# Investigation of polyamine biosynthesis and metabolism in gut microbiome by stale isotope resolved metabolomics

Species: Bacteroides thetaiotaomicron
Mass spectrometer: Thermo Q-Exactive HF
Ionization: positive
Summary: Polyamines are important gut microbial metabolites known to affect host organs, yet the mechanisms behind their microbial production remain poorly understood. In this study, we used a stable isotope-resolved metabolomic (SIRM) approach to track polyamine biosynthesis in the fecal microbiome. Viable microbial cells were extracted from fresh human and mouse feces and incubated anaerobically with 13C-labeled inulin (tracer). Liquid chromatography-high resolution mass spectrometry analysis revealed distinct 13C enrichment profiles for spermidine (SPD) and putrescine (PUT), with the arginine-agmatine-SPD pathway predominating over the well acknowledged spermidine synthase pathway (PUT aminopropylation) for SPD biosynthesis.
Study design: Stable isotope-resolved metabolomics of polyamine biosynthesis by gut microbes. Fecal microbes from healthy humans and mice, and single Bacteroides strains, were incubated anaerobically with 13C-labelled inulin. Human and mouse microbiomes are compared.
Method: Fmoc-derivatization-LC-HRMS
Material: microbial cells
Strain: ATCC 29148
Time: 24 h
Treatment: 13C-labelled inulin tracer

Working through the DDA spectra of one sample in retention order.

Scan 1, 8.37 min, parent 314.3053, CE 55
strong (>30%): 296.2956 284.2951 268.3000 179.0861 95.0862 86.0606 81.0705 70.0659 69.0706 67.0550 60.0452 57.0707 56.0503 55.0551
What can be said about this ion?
Fragments: 284.2951 C18H38NO+, 57.0707 C4H9+, 56.0503 C3H6N+. The ion is C19H40NO2+. Confidence 1.00.

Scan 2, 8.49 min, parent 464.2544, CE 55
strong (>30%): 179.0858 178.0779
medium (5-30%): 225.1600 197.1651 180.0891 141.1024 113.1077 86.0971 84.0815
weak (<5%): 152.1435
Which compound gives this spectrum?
Best ion formula, uncertain: C27H34N3O4+. Confidence 0.51.

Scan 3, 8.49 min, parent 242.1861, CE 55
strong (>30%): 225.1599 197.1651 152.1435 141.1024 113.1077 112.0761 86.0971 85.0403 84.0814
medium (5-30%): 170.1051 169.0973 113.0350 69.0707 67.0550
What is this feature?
Ion C12H24N3O2+, likely [M+H]+ of C12H23N3O2; structure open. Likely class: Carboxylic acids and derivatives. Confidence 0.85.
Ranked candidates for C12H23N3O2 [M+H]+: 3-(4-aminobutyl)-6-(2-methylpropyl)piperazine-2,5-dione, CC(C)CC1NC(=O)C(CCCCN)NC1=O 27%; 3-(4-aminobutyl)-6-[(2S)-butan-2-yl]piperazine-2,5-dione, CCC(C)C1NC(=O)C(CCCCN)NC1=O (in silico) 8%; other 65%

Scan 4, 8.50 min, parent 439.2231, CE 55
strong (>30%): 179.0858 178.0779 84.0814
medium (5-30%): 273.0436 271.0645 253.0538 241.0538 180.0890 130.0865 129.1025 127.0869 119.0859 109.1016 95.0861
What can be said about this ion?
Fragments: 179.0858 C14H11+, 84.0814 C5H10N+. Ion C25H31N2O5+, likely [M+H]+ of C25H30N2O5; structure open. Likely class: Fluorenes. Confidence 0.99.

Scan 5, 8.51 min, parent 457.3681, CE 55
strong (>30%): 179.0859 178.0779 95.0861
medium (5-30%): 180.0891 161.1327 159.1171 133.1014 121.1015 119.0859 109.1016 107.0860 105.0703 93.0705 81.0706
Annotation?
The ion is C30H49O3+. Likely class: Prenol lipids. Confidence 1.00.

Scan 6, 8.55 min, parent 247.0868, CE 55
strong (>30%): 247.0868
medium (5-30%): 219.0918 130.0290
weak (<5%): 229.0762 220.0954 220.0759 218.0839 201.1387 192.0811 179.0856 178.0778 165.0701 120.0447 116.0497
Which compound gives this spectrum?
Ion C16H11N2O+, likely [M+H]+ of C16H10N2O; structure open. Confidence 0.84.
Ranked candidates for C16H10N2O [M+H]+: O=C1C(=C2C=Nc3ccccc32)Nc2ccccc21 (in silico) 11%; 2-(1H-indol-2-yl)indol-3-one, O=C1C(c2cc3ccccc3[nH]2)=Nc2ccccc21 5%; 2-(3-phenyl-1,2-oxazol-5-yl)benzonitrile, N#Cc1ccccc1-c1cc(-c2ccccc2)no1 4%; other 80%

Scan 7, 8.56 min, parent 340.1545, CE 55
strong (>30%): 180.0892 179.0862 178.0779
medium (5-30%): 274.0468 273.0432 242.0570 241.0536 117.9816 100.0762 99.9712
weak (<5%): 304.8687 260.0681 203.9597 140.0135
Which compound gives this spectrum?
The ion is C20H22NO4+. Likely class: Fluorenes. Confidence 0.92.

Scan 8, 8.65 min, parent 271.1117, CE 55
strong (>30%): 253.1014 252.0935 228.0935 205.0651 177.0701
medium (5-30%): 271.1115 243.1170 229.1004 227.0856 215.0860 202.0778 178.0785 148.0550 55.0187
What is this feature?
Best ion formula, uncertain: C20H15O+. Confidence 0.63.

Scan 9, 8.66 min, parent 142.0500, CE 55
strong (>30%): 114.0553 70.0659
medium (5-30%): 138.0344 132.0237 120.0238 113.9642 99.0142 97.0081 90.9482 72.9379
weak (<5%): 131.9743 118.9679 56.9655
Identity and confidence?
Main product ions: 114.0553 C5H8NO2+, 70.0659 C4H8N+. The ion is C6H8NO3+. Confidence 0.99.
Ranked candidates: pyrrolidine-1,2-dicarboxylic acid, O=C(O)C1CCCN1C(=O)O as [M+H-H2O]+ 19%; 5,6,7,7a-tetrahydropyrrolo[1,2-c][1,3]oxazole-1,3-dione, O=C1OC(=O)N2CCCC12 as [M+H]+ 5%; other 76%

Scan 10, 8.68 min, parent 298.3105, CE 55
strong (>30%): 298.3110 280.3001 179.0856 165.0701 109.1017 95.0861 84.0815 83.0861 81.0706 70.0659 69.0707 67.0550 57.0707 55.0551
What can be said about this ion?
Peaks explained: 280.3001 C19H38N+, 81.0706 C6H9+, 70.0659 C4H8N+. Ion C19H40NO+, likely [M+H]+ of C19H39NO; structure open. Confidence 0.94.

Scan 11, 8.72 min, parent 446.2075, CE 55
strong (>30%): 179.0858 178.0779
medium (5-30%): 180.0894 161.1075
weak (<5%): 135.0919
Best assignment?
Peaks explained: 179.0858 C14H11+, 161.1075 C10H13N2+. Best ion formula, uncertain: C26H28N3O4+. Confidence 0.70.

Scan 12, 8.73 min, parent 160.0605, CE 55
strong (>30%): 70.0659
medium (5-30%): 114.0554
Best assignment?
Ion C6H10NO4+, likely [M+H]+ of C6H9NO4; structure open. Likely class: Carboxylic acids and derivatives. Confidence 0.98.
Ranked candidates for C6H9NO4 [M+H]+: pyrrolidine-1,2-dicarboxylic acid, O=C(O)C1CCCN1C(=O)O 43%; O=COC(=O)OC1CCCN1 (in silico) 3%; other 54%

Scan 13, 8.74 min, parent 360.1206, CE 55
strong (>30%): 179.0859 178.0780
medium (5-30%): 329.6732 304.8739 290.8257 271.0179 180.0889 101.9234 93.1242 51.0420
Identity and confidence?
Ion C20H19NNaO4+, likely [M+Na]+ of C20H19NO4; structure open. Likely class: Fluorenes. Another ion of the same compound would help confirm this. Confidence 0.92.

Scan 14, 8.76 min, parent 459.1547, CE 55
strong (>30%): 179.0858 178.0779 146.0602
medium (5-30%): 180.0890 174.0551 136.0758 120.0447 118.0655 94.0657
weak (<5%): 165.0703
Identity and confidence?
The ion is C26H23N2O6+. Confidence 0.93.

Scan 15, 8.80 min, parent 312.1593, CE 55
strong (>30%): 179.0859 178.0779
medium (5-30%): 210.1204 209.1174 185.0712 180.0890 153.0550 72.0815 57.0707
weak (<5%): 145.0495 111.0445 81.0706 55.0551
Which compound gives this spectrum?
Ion C19H22NO3+, likely [M+H]+ of C19H21NO3; structure open. Confidence 0.92.

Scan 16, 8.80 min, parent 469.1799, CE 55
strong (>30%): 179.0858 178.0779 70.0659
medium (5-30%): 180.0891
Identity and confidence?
The ion is C25H29N2O5S+. Confidence 0.95.

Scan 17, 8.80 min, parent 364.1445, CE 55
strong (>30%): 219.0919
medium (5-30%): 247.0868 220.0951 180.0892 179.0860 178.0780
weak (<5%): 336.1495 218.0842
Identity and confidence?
Assigned ions: 247.0868 C16H11N2O+, 219.0919 C15H11N2+, 179.0860 C14H11+. Ion C24H18N3O+, likely [M+H]+ of C24H17N3O; structure open. Likely class: Indoles and derivatives. Confidence 0.91.
Ranked candidates for C24H17N3O [M+H]+: Trisindoline, O=C1Nc2ccccc2C1(c1c[nH]c2ccccc12)c1c[nH]c2ccccc12 30%; 3,3-bis(1H-indol-2-yl)-1H-indol-2-one, O=C1Nc2ccccc2C1(c1cc2ccccc2[nH]1)c1cc2ccccc2[nH]1 10%; O=C1Nc2ccccc2C1(c1cc2ccccc2[nH]1)c1c[nH]c2ccccc12 (in silico) 3%; other 57%

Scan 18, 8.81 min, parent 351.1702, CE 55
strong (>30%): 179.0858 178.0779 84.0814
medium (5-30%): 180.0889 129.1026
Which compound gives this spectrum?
Fragments: 179.0858 C14H11+, 129.1026 C6H13N2O+, 84.0814 C5H10N+. Ion C21H23N2O3+, likely [M+H]+ of C21H22N2O3; structure open. Confidence 0.79.
Ranked candidates: 9H-fluoren-9-ylmethyl N-[(3S)-2-oxoazepan-3-yl]carbamate, O=C(NC1CCCCNC1=O)OCC1c2ccccc2-c2ccccc21 as [M+H]+ 43%; Fmoc-Lys-OH, NCCCCC(NC(=O)OCC1c2ccccc2-c2ccccc21)C(=O)O as [M+H-H2O]+ 16%; other 41%

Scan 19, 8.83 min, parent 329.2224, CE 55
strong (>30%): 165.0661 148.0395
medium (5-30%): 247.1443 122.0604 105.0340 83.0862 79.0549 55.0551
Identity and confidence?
Ion C20H29N2O2+, likely [M+H]+ of C20H28N2O2; structure open. Confidence 0.98.
Ranked candidates for C20H28N2O2 [M+H]+: 4-N,4-N-dicyclohexylbenzene-1,4-dicarboxamide, NC(=O)c1ccc(C(=O)N(C2CCCCC2)C2CCCCC2)cc1 9%; 3-N,3-N-dicyclohexylbenzene-1,3-dicarboxamide, NC(=O)c1cccc(C(=O)N(C2CCCCC2)C2CCCCC2)c1 9%; other 82%

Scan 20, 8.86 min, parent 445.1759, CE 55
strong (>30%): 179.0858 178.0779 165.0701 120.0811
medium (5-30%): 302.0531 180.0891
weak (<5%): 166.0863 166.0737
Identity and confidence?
Ion C26H25N2O5+, likely [M+H]+ of C26H24N2O5; structure open. Likely class: Carboxylic acids and derivatives. Confidence 0.99.
Ranked candidates for C26H24N2O5 [M+H]+: O=C(CNC(=O)OCC1c2ccccc2-c2ccccc21)NC(Cc1ccccc1)C(=O)O 44%; O=C(O)CNC(=O)C(Cc1ccccc1)NC(=O)OCC1c2ccccc2-c2ccccc21 5%; other 51%

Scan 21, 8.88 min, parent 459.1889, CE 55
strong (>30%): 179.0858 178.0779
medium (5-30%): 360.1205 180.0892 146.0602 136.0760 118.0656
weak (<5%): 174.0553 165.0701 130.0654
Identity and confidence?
Ion C25H28N2NaO5+, likely [M+Na]+ of C25H28N2O5; structure open. Another ion of the same compound would help confirm this. Confidence 0.91.

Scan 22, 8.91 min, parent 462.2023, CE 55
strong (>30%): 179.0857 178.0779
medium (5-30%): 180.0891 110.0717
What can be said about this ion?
The ion is C26H28N3O5+. Another ion of the same compound would help confirm this. Confidence 0.97.

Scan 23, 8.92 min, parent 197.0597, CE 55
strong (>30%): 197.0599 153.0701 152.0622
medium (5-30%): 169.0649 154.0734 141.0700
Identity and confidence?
The ion is C13H9O2+. Confidence 1.00.

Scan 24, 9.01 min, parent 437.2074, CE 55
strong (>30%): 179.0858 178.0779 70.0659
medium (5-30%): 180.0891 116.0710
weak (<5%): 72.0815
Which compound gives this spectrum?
Ion C25H29N2O5+, likely [M+H]+ of C25H28N2O5; structure open. Confidence 0.98.
Ranked candidates for C25H28N2O5 [M+H]+: CC(C)C(NC(=O)OCC1c2ccccc2-c2ccccc21)C(=O)N1CCCC1C(=O)O 33%; CC(C)C(NC(=O)C1CCCN1C(=O)OCC1c2ccccc2-c2ccccc21)C(=O)O 9%; other 58%

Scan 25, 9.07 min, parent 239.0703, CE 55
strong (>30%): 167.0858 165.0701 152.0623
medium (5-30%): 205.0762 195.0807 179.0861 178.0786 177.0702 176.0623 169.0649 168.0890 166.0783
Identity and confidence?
Main product ions: 177.0702 C14H9+, 167.0858 C13H11+, 165.0701 C13H9+. The ion is C15H11O3+. Confidence 1.00.

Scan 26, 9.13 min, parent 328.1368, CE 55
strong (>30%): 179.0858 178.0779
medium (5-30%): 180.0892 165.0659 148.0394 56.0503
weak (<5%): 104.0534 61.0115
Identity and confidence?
Fragment formulas: 179.0858 C14H11+, 148.0394 C8H6NO2+, 104.0534 C4H10NS+, 56.0503 C3H6N+. Best formula C19H21NO2S as [M+H]+; not identified further.

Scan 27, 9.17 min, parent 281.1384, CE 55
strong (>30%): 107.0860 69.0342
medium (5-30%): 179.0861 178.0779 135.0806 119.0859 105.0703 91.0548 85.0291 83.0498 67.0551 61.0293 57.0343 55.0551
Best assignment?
Main product ions: 135.0806 C9H11O+, 107.0860 C8H11+, 91.0548 C7H7+, 69.0342 C4H5O+. The ion is C15H21O5+. Confidence 1.00.
Ranked candidates for C15H22O6 [M+H-H2O]+: Cc1ccc(C2OC(CO)C(O)C(C(O)CO)O2)cc1C 27%; Cc1ccc(C2OCC(O)C(C(O)C(O)CO)O2)cc1C 9%; Cc1ccc(C2OCC(O)C(C(O)C(O)CO)O2)c(C)c1 7%; other 57%

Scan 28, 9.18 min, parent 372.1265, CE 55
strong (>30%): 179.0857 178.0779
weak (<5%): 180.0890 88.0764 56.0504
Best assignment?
The ion is C20H22NO4S+. Confidence 0.99.

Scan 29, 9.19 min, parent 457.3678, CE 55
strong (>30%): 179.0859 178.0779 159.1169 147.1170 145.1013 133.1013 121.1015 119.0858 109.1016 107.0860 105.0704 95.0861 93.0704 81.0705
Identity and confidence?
The ion is C30H49O3+. Confidence 1.00.

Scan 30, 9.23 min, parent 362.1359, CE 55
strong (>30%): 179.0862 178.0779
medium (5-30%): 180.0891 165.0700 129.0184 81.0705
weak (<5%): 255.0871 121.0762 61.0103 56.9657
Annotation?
The ion is C20H21NNaO4+. Another ion of the same compound would help confirm this. Confidence 0.96.

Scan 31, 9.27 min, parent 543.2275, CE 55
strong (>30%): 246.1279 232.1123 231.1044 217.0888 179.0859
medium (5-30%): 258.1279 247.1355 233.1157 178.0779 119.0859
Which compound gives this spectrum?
Peaks explained: 246.1279 C18H16N+, 232.1123 C17H14N+, 231.1044 C12H12FN4+, 217.0888 C11H10FN4+. Formula only (level 4): C28H27FN8O3, [M+H]+.

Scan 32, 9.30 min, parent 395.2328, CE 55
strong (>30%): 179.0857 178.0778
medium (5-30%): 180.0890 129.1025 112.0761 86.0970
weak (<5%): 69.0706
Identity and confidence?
The ion is C24H31N2O3+. Likely class: Fluorenes. Confidence 0.94.

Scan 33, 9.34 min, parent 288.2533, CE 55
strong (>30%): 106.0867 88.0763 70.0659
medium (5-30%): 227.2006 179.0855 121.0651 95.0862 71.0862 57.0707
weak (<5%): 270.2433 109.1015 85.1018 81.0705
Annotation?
[M+H]+, C16H33NO3, CCCCCCCCCCCC(=O)N(CCO)CCO, Lauryl diethanolamide [level 2] Branching and double-bond position are not determined by this spectrum. Class: Lipids and lipid-like molecules / Fatty Acyls.
